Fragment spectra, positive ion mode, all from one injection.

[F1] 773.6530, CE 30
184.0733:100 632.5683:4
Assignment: [M+H]+ of SM 39:1;O2, C44H89N2O6P. Confidence 0.97. RT = 16.4 min.
Peaks: 184.0733 C5H15NO4P+

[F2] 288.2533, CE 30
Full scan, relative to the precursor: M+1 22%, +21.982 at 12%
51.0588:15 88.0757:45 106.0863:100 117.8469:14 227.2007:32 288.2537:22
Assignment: Lauryl diethanolamide, CCCCCCCCCCCC(=O)N(CCO)CCO or a close isomer (C16H33NO3, [M+H]+). Confidence 0.98. RT = 16.4 min.
Possible structures for C16H33NO3 [M+H]+ (probability): Lauryl diethanolamide, CCCCCCCCCCCC(=O)N(CCO)CCO (16%); not listed (84%)
Peaks: 288.2537 C16H34NO3+ (precursor); 227.2007 C14H27O2+ (C2H7NO lost); 106.0863 C4H12NO2+; 88.0757 C4H10NO+

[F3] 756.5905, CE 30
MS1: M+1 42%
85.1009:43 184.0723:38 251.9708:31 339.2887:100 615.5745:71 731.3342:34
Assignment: Composition C43H83NO7P+; not identified further. Class: Glycerophospholipids. Confidence 0.98. RT = 16.4 min.
Peaks: 339.2887 C21H39O3+; 184.0723 C5H15NO4P+; 85.1009 C6H13+

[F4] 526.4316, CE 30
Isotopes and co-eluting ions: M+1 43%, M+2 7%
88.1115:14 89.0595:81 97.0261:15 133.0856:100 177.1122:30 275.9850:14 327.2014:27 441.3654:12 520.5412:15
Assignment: Ion C27H60NO8+, likely [M+NH4]+ of C27H56O8; structure open. Confidence 0.95. RT = 16.5 min.
Possible structures for C27H56O8 [M+NH4]+ (probability): CCCCCCCCCCCCCOCCOCCOCCOCCOCCOCCOCCO (19%); CCCCCCCCCCCC(C)OCCOCCOCCOCCOCCOCCOCCO (in silico) (10%); not listed (71%)
Peaks: 327.2014 C14H31O8+

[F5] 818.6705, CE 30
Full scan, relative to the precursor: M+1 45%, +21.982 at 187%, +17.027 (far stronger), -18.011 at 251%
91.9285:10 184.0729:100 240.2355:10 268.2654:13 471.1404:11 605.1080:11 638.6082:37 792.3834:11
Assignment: Unassigned. RT = 16.4 min

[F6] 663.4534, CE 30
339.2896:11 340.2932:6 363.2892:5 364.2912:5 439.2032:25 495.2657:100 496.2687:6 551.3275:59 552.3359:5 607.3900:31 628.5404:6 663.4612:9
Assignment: Tris(2,4-di-tert-butylphenyl)phosphate, C42H63O4P, [M+H]+, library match (level 2). SMILES CC(C)(C)c1ccc(OP(=O)(Oc2ccc(C(C)(C)C)cc2C(C)(C)C)Oc2ccc(C(C)(C)C)cc2C(C)(C)C)c(C(C)(C)C)c1. RT = 16.5 min.
Peaks: 607.3900 C38H56O4P+ (C4H8 lost); 551.3275 C34H48O4P+; 495.2657 C30H40O4P+; 439.2032 C26H32O4P+

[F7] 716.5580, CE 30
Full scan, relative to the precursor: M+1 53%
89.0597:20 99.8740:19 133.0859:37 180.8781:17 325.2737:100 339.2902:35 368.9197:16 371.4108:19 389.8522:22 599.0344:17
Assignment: Composition C40H79NO7P+; not identified further. Confidence 0.95. RT = 16.5 min.
Peaks: 325.2737 C20H37O3+

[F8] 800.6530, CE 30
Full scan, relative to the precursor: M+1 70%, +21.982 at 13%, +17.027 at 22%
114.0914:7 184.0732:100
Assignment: [M+H]+ of PC O-38:2, C46H90NO7P (rule-based lipid annotation). RT = 16.4 min.
Peaks: 184.0732 C5H15NO4P+; 114.0914 C6H12NO+

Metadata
Source: Caenorhabditis elegans
Mass spectrometer: Thermo Orbitrap ID-X Tribrid
Run details: genotype: wild type; material: whole worms (day 1 adults); time: day 1 adult; medium: NGM plates with OP50, 51 mM NaCl; method: positive mode lipidomics, C18; sample source: C.Elegans tissue
Project: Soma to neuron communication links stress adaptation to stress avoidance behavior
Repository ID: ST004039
